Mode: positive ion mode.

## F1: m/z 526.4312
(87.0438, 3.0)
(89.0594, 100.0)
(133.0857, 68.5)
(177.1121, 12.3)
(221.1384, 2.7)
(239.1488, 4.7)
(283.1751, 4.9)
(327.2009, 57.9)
Likely formula C27H56O8 ([M+NH4]+, ion C27H60NO8+). Class: Organooxygen compounds. Confidence 0.99. Retention 13.4 min.
Candidates for C27H56O8 [M+NH4]+, with the chance of each: CCCCCCCCCCCCCOCCOCCOCCOCCOCCOCCOCCO (0.19) | CCCCCCCCCCCC(C)OCCOCCOCCOCCOCCOCCOCCO (in silico) (0.10) | not listed (0.71)
Peaks: 327.2009 = C14H31O8+ | 283.1751 = C12H27O7+ | 239.1488 = C10H23O6+

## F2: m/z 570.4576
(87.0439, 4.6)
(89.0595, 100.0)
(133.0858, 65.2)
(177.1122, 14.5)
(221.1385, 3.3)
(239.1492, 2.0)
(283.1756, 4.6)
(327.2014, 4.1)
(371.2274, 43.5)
Likely formula C29H60O9 ([M+NH4]+, ion C29H64NO9+). Class: Organooxygen compounds. Confidence 0.96. Retention 13.5 min.
Candidates for C29H60O9 [M+NH4]+, with the chance of each: CCCCCCCCCCCC(C)OCCOCCOCCOCCOCCOCCOCCOCCO (0.26) | CCCCCCCCCCCCCOCCOCCOCCOCCOCCOCCOCCOCCO (0.14) | CCCCCCCCCCC(CC)OCCOCCOCCOCCOCCOCCOCCOCCO (in silico) (0.04) | CCCCCCC(CCCCCC)OCCOCCOCCOCCOCCOCCOCCOCCO (in silico) (0.03) | not listed (0.53)
Peaks: 371.2274 = C16H35O9+ | 327.2014 = C14H31O8+ | 283.1756 = C12H27O7+ | 177.1122 = C8H17O4+ | 133.0858 = C6H13O3+ | 89.0595 = C4H9O2+ | 87.0439 = C4H7O2+

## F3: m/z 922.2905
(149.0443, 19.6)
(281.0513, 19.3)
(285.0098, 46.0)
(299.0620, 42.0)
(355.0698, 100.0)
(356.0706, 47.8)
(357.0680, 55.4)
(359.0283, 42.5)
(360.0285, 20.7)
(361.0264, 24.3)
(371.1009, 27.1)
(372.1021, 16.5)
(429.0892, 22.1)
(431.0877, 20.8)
No annotation. Retention 13.7 min.

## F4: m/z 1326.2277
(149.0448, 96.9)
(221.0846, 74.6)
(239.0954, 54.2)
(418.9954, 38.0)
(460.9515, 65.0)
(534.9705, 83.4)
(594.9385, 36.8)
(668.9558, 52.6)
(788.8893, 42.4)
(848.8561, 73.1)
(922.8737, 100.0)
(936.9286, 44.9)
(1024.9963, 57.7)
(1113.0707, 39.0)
Not annotated. Retention 13.3 min.

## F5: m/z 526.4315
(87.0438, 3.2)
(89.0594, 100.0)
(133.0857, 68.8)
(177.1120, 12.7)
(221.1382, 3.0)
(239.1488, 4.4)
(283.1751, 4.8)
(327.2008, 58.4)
Likely formula C27H56O8 ([M+NH4]+, ion C27H60NO8+). Class: Organooxygen compounds. Confidence 0.99. Retention 13.4 min.
Candidates for C27H56O8 [M+NH4]+, with the chance of each: CCCCCCCCCCCCCOCCOCCOCCOCCOCCOCCOCCO (0.19) | CCCCCCCCCCCC(C)OCCOCCOCCOCCOCCOCCOCCO (in silico) (0.10) | not listed (0.71)
Peaks: 327.2008 = C14H31O8+ | 283.1751 = C12H27O7+ | 239.1488 = C10H23O6+

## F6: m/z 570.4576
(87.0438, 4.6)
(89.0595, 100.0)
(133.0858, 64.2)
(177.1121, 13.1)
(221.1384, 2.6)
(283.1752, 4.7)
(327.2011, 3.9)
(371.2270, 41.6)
Likely formula C29H60O9 ([M+NH4]+, ion C29H64NO9+). Class: Organooxygen compounds. Confidence 0.96. Retention 13.6 min.
Candidates for C29H60O9 [M+NH4]+, with the chance of each: CCCCCCCCCCCC(C)OCCOCCOCCOCCOCCOCCOCCOCCO (0.26) | CCCCCCCCCCCCCOCCOCCOCCOCCOCCOCCOCCOCCO (0.14) | CCCCCCCCCCC(CC)OCCOCCOCCOCCOCCOCCOCCOCCO (in silico) (0.04) | CCCCCCC(CCCCCC)OCCOCCOCCOCCOCCOCCOCCOCCO (in silico) (0.03) | not listed (0.53)
Peaks: 371.2270 = C16H35O9+ | 283.1752 = C12H27O7+ | 177.1121 = C8H17O4+ | 133.0858 = C6H13O3+ | 89.0595 = C4H9O2+ | 87.0438 = C4H7O2+

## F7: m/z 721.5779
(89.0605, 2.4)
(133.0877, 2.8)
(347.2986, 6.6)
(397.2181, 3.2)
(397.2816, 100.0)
No confident match or formula. Retention 13.5 min.

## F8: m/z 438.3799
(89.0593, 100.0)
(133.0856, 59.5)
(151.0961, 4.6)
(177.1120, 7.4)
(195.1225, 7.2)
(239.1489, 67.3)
Likely formula C23H48O6 ([M+NH4]+, ion C23H52NO6+). Class: Organooxygen compounds. Confidence 0.90. Retention 13.6 min.
Candidates for C23H48O6 [M+NH4]+, with the chance of each: 2-[2-[2-[2-(2-tridecoxyethoxy)ethoxy]ethoxy]ethoxy]ethanol, CCCCCCCCCCCCCOCCOCCOCCOCCOCCO (0.13) | CCCCCCCCCCCC(C)OCCOCCOCCOCCOCCO (in silico) (0.08) | CCCCCCCC(CCCCC)OCCOCCOCCOCCOCCO (0.03) | not listed (0.76)
Peaks: 239.1489 = C10H23O6+ | 195.1225 = C8H19O5+ | 151.0961 = C6H15O4+

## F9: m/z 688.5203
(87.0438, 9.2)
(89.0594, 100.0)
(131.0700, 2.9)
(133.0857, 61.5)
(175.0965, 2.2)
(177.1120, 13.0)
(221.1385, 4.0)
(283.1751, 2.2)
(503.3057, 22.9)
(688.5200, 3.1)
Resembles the [M+NH4]+ spectrum of Polidocanol (CCCCCCCCCCCCOCCOCCOCCOCCOCCOCCOCCOCCOCCO, m/z 600.4681); the precursor differs by +C4H8O2. That gives C34H70O12 ([M+NH4]+). The formula is firmer than the structure. Retention 13.5 min.
Peaks: 688.5200 = C34H74NO12+ precursor | 503.3057 = C22H47O12+ | 283.1751 = C12H27O7+ | 221.1385 = C10H21O5+ | 177.1120 = C8H17O4+ | 175.0965 = C8H15O4+ | 133.0857 = C6H13O3+ | 131.0700 = C6H11O3+ | 89.0594 = C4H9O2+ | 87.0438 = C4H7O2+

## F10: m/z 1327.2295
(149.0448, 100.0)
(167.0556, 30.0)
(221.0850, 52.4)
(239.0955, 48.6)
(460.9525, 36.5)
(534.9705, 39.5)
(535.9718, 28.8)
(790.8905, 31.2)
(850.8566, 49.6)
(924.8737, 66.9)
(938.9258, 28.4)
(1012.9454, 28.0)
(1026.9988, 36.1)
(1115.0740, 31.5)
No annotation. Retention 13.4 min.

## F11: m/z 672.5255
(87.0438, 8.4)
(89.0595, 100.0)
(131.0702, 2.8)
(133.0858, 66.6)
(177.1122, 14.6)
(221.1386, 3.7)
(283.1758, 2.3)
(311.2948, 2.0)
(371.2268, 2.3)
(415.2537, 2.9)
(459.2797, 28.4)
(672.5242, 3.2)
Likely formula C34H70O11 ([M+NH4]+, ion C34H74NO11+). Class: Organooxygen compounds. Confidence 0.93. Retention 13.5 min.
Candidates for C34H70O11 [M+NH4]+, with the chance of each: CCCCCCCCCCCCCCOCCOCCOCCOCCOCCOCCOCCOCCOCCOCCO (0.28) | CCCCCCCCCCCCC(C)OCCOCCOCCOCCOCCOCCOCCOCCOCCOCCO (in silico) (0.05) | not listed (0.67)
Peaks: 672.5242 = C34H74NO11+ precursor | 459.2797 = C20H43O11+ | 177.1122 = C8H17O4+ | 133.0858 = C6H13O3+ | 89.0595 = C4H9O2+ | 87.0438 = C4H7O2+

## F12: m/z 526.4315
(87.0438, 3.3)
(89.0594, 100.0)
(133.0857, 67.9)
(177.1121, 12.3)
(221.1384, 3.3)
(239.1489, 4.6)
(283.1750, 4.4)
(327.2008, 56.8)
Likely formula C27H56O8 ([M+NH4]+, ion C27H60NO8+). Class: Organooxygen compounds. Confidence 0.99. Retention 13.6 min.
Candidates for C27H56O8 [M+NH4]+, with the chance of each: CCCCCCCCCCCCCOCCOCCOCCOCCOCCOCCOCCO (0.19) | CCCCCCCCCCCC(C)OCCOCCOCCOCCOCCOCCOCCO (in silico) (0.10) | not listed (0.71)
Peaks: 327.2008 = C14H31O8+ | 283.1750 = C12H27O7+ | 239.1489 = C10H23O6+

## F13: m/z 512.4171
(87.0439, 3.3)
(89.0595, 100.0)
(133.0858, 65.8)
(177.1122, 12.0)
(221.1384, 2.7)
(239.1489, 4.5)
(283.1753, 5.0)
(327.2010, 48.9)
Likely formula C26H54O8 ([M+NH4]+, ion C26H58NO8+). Confidence 0.96. Retention 13.7 min.
Candidates for C26H54O8 [M+NH4]+, with the chance of each: Dodecylheptaglycol, CCCCCCCCCCCCOCCOCCOCCOCCOCCOCCOCCO (0.30) | CCCCCCCCCCC(C)OCCOCCOCCOCCOCCOCCOCCO (in silico) (0.05) | not listed (0.65)
Peaks: 327.2010 = C14H31O8+ | 283.1753 = C12H27O7+ | 239.1489 = C10H23O6+ | 177.1122 = C8H17O4+ | 133.0858 = C6H13O3+ | 89.0595 = C4H9O2+

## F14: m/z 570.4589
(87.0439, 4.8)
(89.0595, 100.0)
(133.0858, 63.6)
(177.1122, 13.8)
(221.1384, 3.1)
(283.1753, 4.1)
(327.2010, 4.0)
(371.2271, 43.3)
Likely formula C29H60O9 ([M+NH4]+, ion C29H64NO9+). Class: Organooxygen compounds. Confidence 0.96. Retention 13.4 min.
Candidates for C29H60O9 [M+NH4]+, with the chance of each: CCCCCCCCCCCC(C)OCCOCCOCCOCCOCCOCCOCCOCCO (0.26) | CCCCCCCCCCCCCOCCOCCOCCOCCOCCOCCOCCOCCO (0.14) | CCCCCCCCCCC(CC)OCCOCCOCCOCCOCCOCCOCCOCCO (in silico) (0.04) | CCCCCCC(CCCCCC)OCCOCCOCCOCCOCCOCCOCCOCCO (in silico) (0.03) | not listed (0.53)
Peaks: 371.2271 = C16H35O9+ | 283.1753 = C12H27O7+ | 177.1122 = C8H17O4+ | 133.0858 = C6H13O3+ | 89.0595 = C4H9O2+ | 87.0439 = C4H7O2+

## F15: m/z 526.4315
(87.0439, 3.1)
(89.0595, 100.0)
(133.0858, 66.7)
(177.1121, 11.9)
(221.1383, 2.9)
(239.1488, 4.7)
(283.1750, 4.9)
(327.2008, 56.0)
Likely formula C27H56O8 ([M+NH4]+, ion C27H60NO8+). Class: Organooxygen compounds. Confidence 0.99. Retention 13.8 min.
Candidates for C27H56O8 [M+NH4]+, with the chance of each: CCCCCCCCCCCCCOCCOCCOCCOCCOCCOCCOCCO (0.19) | CCCCCCCCCCCC(C)OCCOCCOCCOCCOCCOCCOCCO (in silico) (0.10) | not listed (0.71)
Peaks: 327.2008 = C14H31O8+ | 283.1750 = C12H27O7+ | 239.1488 = C10H23O6+

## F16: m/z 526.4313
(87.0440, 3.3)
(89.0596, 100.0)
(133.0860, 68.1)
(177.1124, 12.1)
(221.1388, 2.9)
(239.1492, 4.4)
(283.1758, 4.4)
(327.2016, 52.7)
Likely formula C27H56O8 ([M+NH4]+, ion C27H60NO8+). Class: Organooxygen compounds. Confidence 0.99. Retention 13.3 min.
Candidates for C27H56O8 [M+NH4]+, with the chance of each: CCCCCCCCCCCCCOCCOCCOCCOCCOCCOCCOCCO (0.19) | CCCCCCCCCCCC(C)OCCOCCOCCOCCOCCOCCOCCO (in silico) (0.10) | not listed (0.71)
Peaks: 327.2016 = C14H31O8+ | 239.1492 = C10H23O6+

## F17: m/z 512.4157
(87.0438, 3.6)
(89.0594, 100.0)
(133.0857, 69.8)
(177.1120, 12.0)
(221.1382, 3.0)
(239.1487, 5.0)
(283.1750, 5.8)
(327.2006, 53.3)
Likely formula C26H54O8 ([M+NH4]+, ion C26H58NO8+). Class: Organooxygen compounds. Confidence 0.96. Retention 13.5 min.
Candidates for C26H54O8 [M+NH4]+, with the chance of each: Dodecylheptaglycol, CCCCCCCCCCCCOCCOCCOCCOCCOCCOCCOCCO (0.30) | CCCCCCCCCCC(C)OCCOCCOCCOCCOCCOCCOCCO (in silico) (0.05) | not listed (0.65)
Peaks: 327.2006 = C14H31O8+ | 283.1750 = C12H27O7+ | 239.1487 = C10H23O6+ | 177.1120 = C8H17O4+ | 133.0857 = C6H13O3+ | 89.0594 = C4H9O2+

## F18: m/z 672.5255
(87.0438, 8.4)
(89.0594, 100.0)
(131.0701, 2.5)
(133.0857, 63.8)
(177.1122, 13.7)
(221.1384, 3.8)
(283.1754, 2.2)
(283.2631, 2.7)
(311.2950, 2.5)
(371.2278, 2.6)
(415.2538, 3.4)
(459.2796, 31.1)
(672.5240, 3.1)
Likely formula C34H70O11 ([M+NH4]+, ion C34H74NO11+). Class: Organooxygen compounds. Confidence 0.93. Retention 13.5 min.
Candidates for C34H70O11 [M+NH4]+, with the chance of each: CCCCCCCCCCCCCCOCCOCCOCCOCCOCCOCCOCCOCCOCCOCCO (0.28) | CCCCCCCCCCCCC(C)OCCOCCOCCOCCOCCOCCOCCOCCOCCOCCO (in silico) (0.05) | not listed (0.67)
Peaks: 672.5240 = C34H74NO11+ precursor | 459.2796 = C20H43O11+ | 177.1122 = C8H17O4+ | 133.0857 = C6H13O3+ | 89.0594 = C4H9O2+ | 87.0438 = C4H7O2+

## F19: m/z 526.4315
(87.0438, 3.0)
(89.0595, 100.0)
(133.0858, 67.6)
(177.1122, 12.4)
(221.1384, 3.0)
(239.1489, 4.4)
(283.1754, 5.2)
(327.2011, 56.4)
Likely formula C27H56O8 ([M+NH4]+, ion C27H60NO8+). Class: Organooxygen compounds. Confidence 0.99. Retention 13.5 min.
Candidates for C27H56O8 [M+NH4]+, with the chance of each: CCCCCCCCCCCCCOCCOCCOCCOCCOCCOCCOCCO (0.19) | CCCCCCCCCCCC(C)OCCOCCOCCOCCOCCOCCOCCO (in silico) (0.10) | not listed (0.71)
Peaks: 327.2011 = C14H31O8+ | 283.1754 = C12H27O7+ | 239.1489 = C10H23O6+

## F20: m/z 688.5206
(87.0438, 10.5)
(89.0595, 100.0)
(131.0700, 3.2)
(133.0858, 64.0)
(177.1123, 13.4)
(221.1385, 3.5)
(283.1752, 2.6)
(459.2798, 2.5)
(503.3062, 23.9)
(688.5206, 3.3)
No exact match. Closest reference: Polidocanol, CCCCCCCCCCCCOCCOCCOCCOCCOCCOCCOCCOCCOCCO ([M+NH4]+ 600.4681), shifted by +88.0524 (+C4H8O2). So [M+NH4]+ of C34H70O12. The link is tentative. Retention 13.6 min.
Peaks: 688.5206 = C34H74NO12+ precursor | 503.3062 = C22H47O12+ | 459.2798 = C20H43O11+ | 283.1752 = C12H27O7+ | 221.1385 = C10H21O5+ | 177.1123 = C8H17O4+ | 133.0858 = C6H13O3+ | 131.0700 = C6H11O3+ | 89.0595 = C4H9O2+ | 87.0438 = C4H7O2+

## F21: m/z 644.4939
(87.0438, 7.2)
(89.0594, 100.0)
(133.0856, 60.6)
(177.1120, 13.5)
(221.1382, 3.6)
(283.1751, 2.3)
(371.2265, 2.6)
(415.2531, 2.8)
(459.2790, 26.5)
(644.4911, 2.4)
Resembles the [M+NH4]+ spectrum of Polidocanol (CCCCCCCCCCCCOCCOCCOCCOCCOCCOCCOCCOCCOCCO, m/z 600.4681); the precursor differs by +C2H4O. That gives C32H66O11 ([M+NH4]+). The link is tentative. Retention 13.4 min.
Peaks: 644.4911 = C32H70NO11+ precursor | 459.2790 = C20H43O11+ | 415.2531 = C18H39O10+ | 371.2265 = C16H35O9+ | 283.1751 = C12H27O7+ | 221.1382 = C10H21O5+ | 177.1120 = C8H17O4+ | 133.0856 = C6H13O3+ | 89.0594 = C4H9O2+ | 87.0438 = C4H7O2+

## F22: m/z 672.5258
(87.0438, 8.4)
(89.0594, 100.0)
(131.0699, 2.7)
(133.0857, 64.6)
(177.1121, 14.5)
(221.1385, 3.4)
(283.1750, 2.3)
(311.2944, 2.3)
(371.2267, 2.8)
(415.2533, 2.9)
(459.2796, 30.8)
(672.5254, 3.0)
Likely formula C34H70O11 ([M+NH4]+, ion C34H74NO11+). Class: Organooxygen compounds. Confidence 0.93. Retention 13.3 min.
Candidates for C34H70O11 [M+NH4]+, with the chance of each: CCCCCCCCCCCCCCOCCOCCOCCOCCOCCOCCOCCOCCOCCOCCO (0.28) | CCCCCCCCCCCCC(C)OCCOCCOCCOCCOCCOCCOCCOCCOCCOCCO (in silico) (0.05) | not listed (0.67)
Peaks: 672.5254 = C34H74NO11+ precursor | 459.2796 = C20H43O11+ | 177.1121 = C8H17O4+ | 133.0857 = C6H13O3+ | 89.0594 = C4H9O2+ | 87.0438 = C4H7O2+

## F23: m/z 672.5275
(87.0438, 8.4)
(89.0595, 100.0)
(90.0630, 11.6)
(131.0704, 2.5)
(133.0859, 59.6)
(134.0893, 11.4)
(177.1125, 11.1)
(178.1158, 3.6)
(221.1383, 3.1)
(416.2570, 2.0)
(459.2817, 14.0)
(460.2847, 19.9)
Likely formula C34H70O11 ([M+NH4]+, ion C34H74NO11+). Class: Organooxygen compounds. Confidence 0.91. Retention 13.8 min.
Candidates for C34H70O11 [M+NH4]+, with the chance of each: CCCCCCCCCCCCCCOCCOCCOCCOCCOCCOCCOCCOCCOCCOCCO (0.28) | CCCCCCCCCCCCC(C)OCCOCCOCCOCCOCCOCCOCCOCCOCCOCCO (in silico) (0.05) | not listed (0.67)
Peaks: 177.1125 = C8H17O4+ | 133.0859 = C6H13O3+ | 89.0595 = C4H9O2+ | 87.0438 = C4H7O2+

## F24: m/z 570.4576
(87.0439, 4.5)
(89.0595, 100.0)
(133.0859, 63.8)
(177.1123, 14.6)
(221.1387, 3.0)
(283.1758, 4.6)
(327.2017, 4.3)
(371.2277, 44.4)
Likely formula C29H60O9 ([M+NH4]+, ion C29H64NO9+). Confidence 0.96. Retention 13.8 min.
Candidates for C29H60O9 [M+NH4]+, with the chance of each: CCCCCCCCCCCC(C)OCCOCCOCCOCCOCCOCCOCCOCCO (0.26) | CCCCCCCCCCCCCOCCOCCOCCOCCOCCOCCOCCOCCO (0.14) | CCCCCCCCCCC(CC)OCCOCCOCCOCCOCCOCCOCCOCCO (in silico) (0.04) | CCCCCCC(CCCCCC)OCCOCCOCCOCCOCCOCCOCCOCCO (in silico) (0.03) | not listed (0.53)
Peaks: 371.2277 = C16H35O9+ | 327.2017 = C14H31O8+ | 177.1123 = C8H17O4+ | 133.0859 = C6H13O3+ | 89.0595 = C4H9O2+ | 87.0439 = C4H7O2+

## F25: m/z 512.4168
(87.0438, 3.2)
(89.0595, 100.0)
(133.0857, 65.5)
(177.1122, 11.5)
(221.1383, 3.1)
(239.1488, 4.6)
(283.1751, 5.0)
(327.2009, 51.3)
Likely formula C26H54O8 ([M+NH4]+, ion C26H58NO8+). Class: Organooxygen compounds. Confidence 0.96. Retention 13.4 min.
Candidates for C26H54O8 [M+NH4]+, with the chance of each: Dodecylheptaglycol, CCCCCCCCCCCCOCCOCCOCCOCCOCCOCCOCCO (0.30) | CCCCCCCCCCC(C)OCCOCCOCCOCCOCCOCCOCCO (in silico) (0.05) | not listed (0.65)
Peaks: 327.2009 = C14H31O8+ | 283.1751 = C12H27O7+ | 239.1488 = C10H23O6+ | 177.1122 = C8H17O4+ | 133.0857 = C6H13O3+ | 89.0595 = C4H9O2+

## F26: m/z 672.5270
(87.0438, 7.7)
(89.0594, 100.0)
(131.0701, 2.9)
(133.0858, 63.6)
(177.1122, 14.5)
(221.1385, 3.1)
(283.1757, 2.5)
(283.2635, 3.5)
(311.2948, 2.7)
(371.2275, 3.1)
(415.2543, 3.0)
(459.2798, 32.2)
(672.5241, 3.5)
Likely formula C34H70O11 ([M+NH4]+, ion C34H74NO11+). Class: Organooxygen compounds. Confidence 0.93. Retention 13.4 min.
Candidates for C34H70O11 [M+NH4]+, with the chance of each: CCCCCCCCCCCCCCOCCOCCOCCOCCOCCOCCOCCOCCOCCOCCO (0.28) | CCCCCCCCCCCCC(C)OCCOCCOCCOCCOCCOCCOCCOCCOCCOCCO (in silico) (0.05) | not listed (0.67)
Peaks: 672.5241 = C34H74NO11+ precursor | 459.2798 = C20H43O11+ | 177.1122 = C8H17O4+ | 133.0858 = C6H13O3+ | 89.0594 = C4H9O2+ | 87.0438 = C4H7O2+

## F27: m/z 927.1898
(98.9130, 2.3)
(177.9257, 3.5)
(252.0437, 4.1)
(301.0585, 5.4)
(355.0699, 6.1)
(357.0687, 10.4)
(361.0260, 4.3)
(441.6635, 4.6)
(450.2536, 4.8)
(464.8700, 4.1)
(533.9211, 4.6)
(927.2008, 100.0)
No annotation. Retention 13.3 min.

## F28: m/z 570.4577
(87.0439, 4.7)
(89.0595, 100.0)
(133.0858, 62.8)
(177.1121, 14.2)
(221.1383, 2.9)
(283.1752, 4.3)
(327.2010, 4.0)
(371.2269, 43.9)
Likely formula C29H60O9 ([M+NH4]+, ion C29H64NO9+). Class: Organooxygen compounds. Confidence 0.96. Retention 13.3 min.
Candidates for C29H60O9 [M+NH4]+, with the chance of each: CCCCCCCCCCCC(C)OCCOCCOCCOCCOCCOCCOCCOCCO (0.26) | CCCCCCCCCCCCCOCCOCCOCCOCCOCCOCCOCCOCCO (0.14) | CCCCCCCCCCC(CC)OCCOCCOCCOCCOCCOCCOCCOCCO (in silico) (0.04) | CCCCCCC(CCCCCC)OCCOCCOCCOCCOCCOCCOCCOCCO (in silico) (0.03) | not listed (0.53)
Peaks: 371.2269 = C16H35O9+ | 283.1752 = C12H27O7+ | 177.1121 = C8H17O4+ | 133.0858 = C6H13O3+ | 89.0595 = C4H9O2+ | 87.0439 = C4H7O2+

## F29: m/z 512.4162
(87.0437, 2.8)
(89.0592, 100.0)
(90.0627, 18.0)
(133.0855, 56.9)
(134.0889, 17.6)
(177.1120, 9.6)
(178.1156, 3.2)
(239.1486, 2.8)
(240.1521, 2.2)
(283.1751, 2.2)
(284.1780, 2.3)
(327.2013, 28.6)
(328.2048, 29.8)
Likely formula C26H54O8 ([M+NH4]+, ion C26H58NO8+). Confidence 0.93. Retention 13.3 min.
Candidates for C26H54O8 [M+NH4]+, with the chance of each: Dodecylheptaglycol, CCCCCCCCCCCCOCCOCCOCCOCCOCCOCCOCCO (0.30) | CCCCCCCCCCC(C)OCCOCCOCCOCCOCCOCCOCCO (in silico) (0.05) | not listed (0.65)
Peaks: 327.2013 = C14H31O8+ | 177.1120 = C8H17O4+ | 133.0855 = C6H13O3+ | 89.0592 = C4H9O2+

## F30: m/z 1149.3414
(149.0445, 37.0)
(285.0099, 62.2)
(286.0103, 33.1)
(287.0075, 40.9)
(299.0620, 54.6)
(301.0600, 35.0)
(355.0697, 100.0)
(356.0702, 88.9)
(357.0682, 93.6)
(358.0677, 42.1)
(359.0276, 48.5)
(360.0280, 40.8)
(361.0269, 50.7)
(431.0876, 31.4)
No annotation. Retention 13.3 min.

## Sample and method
Sample origin: Amycolatopsis japonicum
Acquired on: Orbitrap ID-X
Preparation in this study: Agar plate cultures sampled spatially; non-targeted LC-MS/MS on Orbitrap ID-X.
Setting: agar plate
Study: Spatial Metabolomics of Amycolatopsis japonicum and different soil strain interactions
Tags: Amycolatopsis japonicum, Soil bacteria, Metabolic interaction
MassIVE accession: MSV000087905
